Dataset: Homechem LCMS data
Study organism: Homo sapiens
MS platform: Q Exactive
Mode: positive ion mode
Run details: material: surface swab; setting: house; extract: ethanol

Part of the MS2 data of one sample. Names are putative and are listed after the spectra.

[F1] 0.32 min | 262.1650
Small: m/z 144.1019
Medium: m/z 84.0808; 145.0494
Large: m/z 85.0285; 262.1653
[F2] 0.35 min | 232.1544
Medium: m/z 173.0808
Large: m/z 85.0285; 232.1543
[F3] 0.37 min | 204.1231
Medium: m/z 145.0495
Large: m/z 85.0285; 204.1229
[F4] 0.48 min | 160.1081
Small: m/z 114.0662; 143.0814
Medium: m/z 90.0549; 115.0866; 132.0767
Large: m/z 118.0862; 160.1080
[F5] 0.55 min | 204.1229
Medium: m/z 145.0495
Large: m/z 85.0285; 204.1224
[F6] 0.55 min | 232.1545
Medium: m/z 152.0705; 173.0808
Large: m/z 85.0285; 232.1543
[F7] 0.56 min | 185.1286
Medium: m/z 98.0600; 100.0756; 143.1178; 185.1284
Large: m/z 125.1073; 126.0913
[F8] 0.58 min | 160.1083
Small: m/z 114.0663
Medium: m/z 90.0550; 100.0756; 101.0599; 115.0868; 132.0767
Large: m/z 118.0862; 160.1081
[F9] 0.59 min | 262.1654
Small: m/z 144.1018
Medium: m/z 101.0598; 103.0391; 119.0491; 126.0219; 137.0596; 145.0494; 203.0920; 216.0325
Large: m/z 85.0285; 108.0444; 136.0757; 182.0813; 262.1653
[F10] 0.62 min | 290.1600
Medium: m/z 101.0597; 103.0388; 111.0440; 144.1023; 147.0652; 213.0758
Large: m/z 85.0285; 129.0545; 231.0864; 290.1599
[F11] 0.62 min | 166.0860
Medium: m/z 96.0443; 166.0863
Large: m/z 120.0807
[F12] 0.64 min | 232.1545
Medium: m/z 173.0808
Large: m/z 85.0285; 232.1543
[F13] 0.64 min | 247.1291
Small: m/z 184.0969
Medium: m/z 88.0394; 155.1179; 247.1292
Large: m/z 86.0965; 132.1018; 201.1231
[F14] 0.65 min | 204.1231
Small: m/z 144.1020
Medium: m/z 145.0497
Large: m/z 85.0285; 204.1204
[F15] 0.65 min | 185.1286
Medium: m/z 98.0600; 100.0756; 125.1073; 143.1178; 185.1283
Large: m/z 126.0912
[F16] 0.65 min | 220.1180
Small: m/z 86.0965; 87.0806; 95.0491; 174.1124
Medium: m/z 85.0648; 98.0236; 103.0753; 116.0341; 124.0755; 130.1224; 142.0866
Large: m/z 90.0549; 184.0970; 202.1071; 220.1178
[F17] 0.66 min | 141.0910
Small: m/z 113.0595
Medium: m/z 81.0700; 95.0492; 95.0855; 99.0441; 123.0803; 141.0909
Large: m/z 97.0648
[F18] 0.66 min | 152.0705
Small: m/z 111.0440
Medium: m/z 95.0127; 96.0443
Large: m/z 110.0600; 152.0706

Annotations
F1 (262.1650): [M+H]+ of CAR 5:0;O, C12H23NO5 (rule-based lipid annotation).
Fragment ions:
m/z 84.0808 C5H10N+ (C7H14O5 lost)
m/z 85.0285 C4H5O2+ (C8H19NO3 lost)
m/z 144.1019 C7H14NO2+ (C5H10O3 lost)
m/z 145.0494 C6H9O4+ (C6H15NO lost)
m/z 262.1653 C12H24NO5+ (precursor)
F2 (232.1544): Ion formula C11H22NO4+; adduct and structure open.
Fragment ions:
m/z 85.0285 C4H5O2+ (C7H17NO2 lost)
m/z 173.0808 C8H13O4+ (C3H9N lost)
m/z 232.1543 C11H22NO4+ (precursor)
F3 (204.1231): Ion formula C9H18NO4+; adduct and structure open. Likely class: Carboxylic acids and derivatives.
Fragment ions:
m/z 85.0285 C4H5O2+ (C5H13NO2 lost)
m/z 145.0495 C6H9O4+ (C3H9N lost)
m/z 204.1229 C9H18NO4+ (precursor)
F4 (160.1081): Ion C6H14N3O2+, likely [M+H]+ of C6H13N3O2; structure open. Likely class: Carboxylic acids and derivatives.
Structure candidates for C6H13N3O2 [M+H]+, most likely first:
ethyl 2-[carbamimidoyl(methyl)amino]acetate, CCOC(=O)CN(C)C(=N)N (0.49)
other (0.51)
Fragment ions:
m/z 90.0549 C3H8NO2+ (C3H6N2 lost)
m/z 114.0662 C4H8N3O+ (C2H6O lost)
m/z 115.0866 C5H11N2O+ (CH3NO lost)
m/z 118.0862 C5H12NO2+ (CH2N2 lost)
m/z 132.0767 C4H10N3O2+ (C2H4 lost)
m/z 143.0814 C6H11N2O2+ (NH3 lost)
m/z 160.1080 C6H14N3O2+ (precursor)
F5 (204.1229): Ion formula C9H18NO4+; adduct and structure open. Likely class: Carboxylic acids and derivatives.
Fragment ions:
m/z 85.0285 C4H5O2+ (C5H13NO2 lost)
m/z 145.0495 C6H9O4+ (C3H9N lost)
m/z 204.1224 C9H18NO4+ (precursor)
F6 (232.1545): acylcarnitine; CAR 4:0; C11H21NO4; [M+H]+. The spectrum gives chain length, not branching or attachment site.
Fragment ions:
m/z 85.0285 C4H5O2+ (C7H17NO2 lost)
m/z 152.0705 C8H10NO2+ (C3H12O2 lost)
m/z 173.0808 C8H13O4+ (C3H9N lost)
m/z 232.1543 C11H22NO4+ (precursor)
F7 (185.1286): Ion formula C9H17N2O2+; adduct and structure open. Likely class: Pyrrolidines.
Fragment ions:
m/z 98.0600 C5H8NO+ (C4H9NO lost)
m/z 100.0756 C5H10NO+ (C4H7NO lost)
m/z 125.1073 C7H13N2+ (C2H4O2 lost)
m/z 126.0913 C7H12NO+ (C2H5NO lost)
m/z 143.1178 C7H15N2O+ (C2H2O lost)
m/z 185.1284 C9H17N2O2+ (precursor)
F8 (160.1083): Ion C6H14N3O2+, likely [M+H]+ of C6H13N3O2; structure open. Likely class: Carboxylic acids and derivatives.
Structure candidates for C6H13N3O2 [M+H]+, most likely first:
ethyl 2-[carbamimidoyl(methyl)amino]acetate, CCOC(=O)CN(C)C(=N)N (0.49)
other (0.51)
Fragment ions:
m/z 90.0550 C3H8NO2+ (C3H6N2 lost)
m/z 100.0756 C5H10NO+ (CH4N2O lost)
m/z 101.0599 C5H9O2+ (CH5N3 lost)
m/z 114.0663 C4H8N3O+ (C2H6O lost)
m/z 115.0868 C5H11N2O+ (CH3NO lost)
m/z 118.0862 C5H12NO2+ (CH2N2 lost)
m/z 132.0767 C4H10N3O2+ (C2H4 lost)
m/z 160.1081 C6H14N3O2+ (precursor)
F9 (262.1654): [M+H]+ of CAR 5:0;O, C12H23NO5 (rule-based lipid annotation). The places of the oxygens and of any double bond are not determined.
Fragment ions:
m/z 85.0285 C4H5O2+ (C8H19NO3 lost)
m/z 101.0598 C5H9O2+ (C7H15NO3 lost)
m/z 103.0391 C4H7O3+ (C8H17NO2 lost)
m/z 108.0444 C6H6NO+ (C6H18O4 lost)
m/z 119.0491 C8H7O+ (C4H17NO4 lost)
m/z 136.0757 C8H10NO+ (C4H14O4 lost)
m/z 137.0596 C8H9O2+ (C4H15NO3 lost)
m/z 144.1018 C7H14NO2+ (C5H10O3 lost)
m/z 145.0494 C6H9O4+ (C6H15NO lost)
m/z 182.0813 C9H12NO3+ (C3H12O2 lost)
m/z 203.0920 C9H15O5+ (C3H9N lost)
m/z 262.1653 C12H24NO5+ (precursor)
F10 (290.1600): Fragments are those of a acylcarnitine. Mass fits CAR 6:1;O2, C13H23NO6, as [M+H]+. Only the carbons, unsaturation and extra oxygens of the chain are known.
Fragment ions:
m/z 85.0285 C4H5O2+
m/z 101.0597 C5H9O2+ (C8H15NO4 lost)
m/z 103.0388 C4H7O3+ (C9H17NO3 lost)
m/z 111.0440 C6H7O2+ (C7H17NO4 lost)
m/z 129.0545 C6H9O3+ (C7H15NO3 lost)
m/z 144.1023 C7H14NO2+ (C6H10O4 lost)
m/z 147.0652 C6H11O4+ (C7H13NO2 lost)
m/z 213.0758 C10H13O5+ (C3H11NO lost)
m/z 231.0864 C10H15O6+ (C3H9N lost)
m/z 290.1599 C13H24NO6+ (precursor)
F11 (166.0860): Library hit: Phenylalanine; C9H11NO2; [M+H]+; c1(CC(N)C(=O)O)ccccc1. Compound class: Carboxylic acids and derivatives.
Fragment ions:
m/z 120.0807 C8H10N+ (CH2O2 lost)
m/z 166.0863 C9H12NO2+ (precursor)
F12 (232.1545): Ion formula C11H22NO4+; adduct and structure open.
Fragment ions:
m/z 85.0285 C4H5O2+ (C7H17NO2 lost)
m/z 173.0808 C8H13O4+ (C3H9N lost)
m/z 232.1543 C11H22NO4+ (precursor)
F13 (247.1291): Ion C10H19N2O5+, likely [M+H]+ of C10H18N2O5; structure open.
Structure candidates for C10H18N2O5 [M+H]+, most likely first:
beta-Aspartylleucine, CC(C)CC(NC(=O)CC(N)C(=O)O)C(=O)O (0.43)
Asp-Ile, CCC(C)C(NC(=O)C(N)CC(=O)O)C(=O)O (0.03)
other (0.54)
Fragment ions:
m/z 86.0965 C5H12N+ (C5H7NO5 lost)
m/z 88.0394 C3H6NO2+ (C7H13NO3 lost)
m/z 132.1018 C6H14NO2+ (C4H5NO3 lost)
m/z 155.1179 C8H15N2O+ (C2H4O4 lost)
m/z 184.0969 C9H14NO3+ (CH5NO2 lost)
m/z 201.1231 C9H17N2O3+ (CH2O2 lost)
m/z 247.1292 C10H19N2O5+ (precursor)
F14 (204.1231): Ion formula C9H18NO4+; adduct and structure open. Likely class: Carboxylic acids and derivatives.
Fragment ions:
m/z 85.0285 C4H5O2+ (C5H13NO2 lost)
m/z 144.1020 C7H14NO2+ (C2H4O2 lost)
m/z 145.0497 C6H9O4+ (C3H9N lost)
F15 (185.1286): Ion formula C9H17N2O2+; adduct and structure open. Likely class: Pyrrolidines.
Fragment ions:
m/z 98.0600 C5H8NO+ (C4H9NO lost)
m/z 100.0756 C5H10NO+ (C4H7NO lost)
m/z 125.1073 C7H13N2+ (C2H4O2 lost)
m/z 126.0912 C7H12NO+ (C2H5NO lost)
m/z 143.1178 C7H15N2O+ (C2H2O lost)
m/z 185.1283 C9H17N2O2+ (precursor)
F16 (220.1180): pantothenic acid, C9H17NO5, [M+H]+, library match (level 2). SMILES N(CCC(=O)O)C(=O)C(O)C(C)(C)CO. Belongs to Organic oxygen compounds / Organooxygen compounds.
Fragment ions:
m/z 85.0648 C5H9O+ (C4H9NO4 lost)
m/z 86.0965 C5H12N+ (C4H6O5 lost)
m/z 87.0806 C5H11O+ (C4H7NO4 lost)
m/z 90.0549 C3H8NO2+ (C6H10O3 lost)
m/z 95.0491 C6H7O+ (C3H11NO4 lost)
m/z 98.0236 C4H4NO2+ (C5H14O3 lost)
m/z 103.0753 C5H11O2+ (C4H7NO3 lost)
m/z 116.0341 C4H6NO3+ (C5H12O2 lost)
m/z 124.0755 C7H10NO+ (C2H8O4 lost)
m/z 142.0866 C7H12NO2+ (C2H6O3 lost)
m/z 174.1124 C8H16NO3+ (CH2O2 lost)
m/z 184.0970 C9H14NO3+ (2 H2O lost)
m/z 202.1071 C9H16NO4+ (H2O lost)
m/z 220.1178 C9H18NO5+ (precursor)
F17 (141.0910): Ion formula C8H13O2+; adduct and structure open.
Fragment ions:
m/z 81.0700 C6H9+ (C2H4O2 lost)
m/z 95.0492 C6H7O+ (C2H6O lost)
m/z 95.0855 C7H11+ (CH2O2 lost)
m/z 97.0648 C6H9O+ (C2H4O lost)
m/z 99.0441 C5H7O2+ (C3H6 lost)
m/z 113.0595 C6H9O2+ (C2H4 lost)
m/z 123.0803 C8H11O+ (H2O lost)
m/z 141.0909 C8H13O2+ (precursor)
F18 (152.0705): Ion formula C8H10NO2+; adduct and structure open.
Fragment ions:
m/z 95.0127 C5H3O2+ (C3H7N lost)
m/z 96.0443 C5H6NO+ (C3H4O lost)
m/z 110.0600 C6H8NO+ (C2H2O lost)
m/z 111.0440 C6H7O2+ (C2H3N lost)
m/z 152.0706 C8H10NO2+ (precursor)
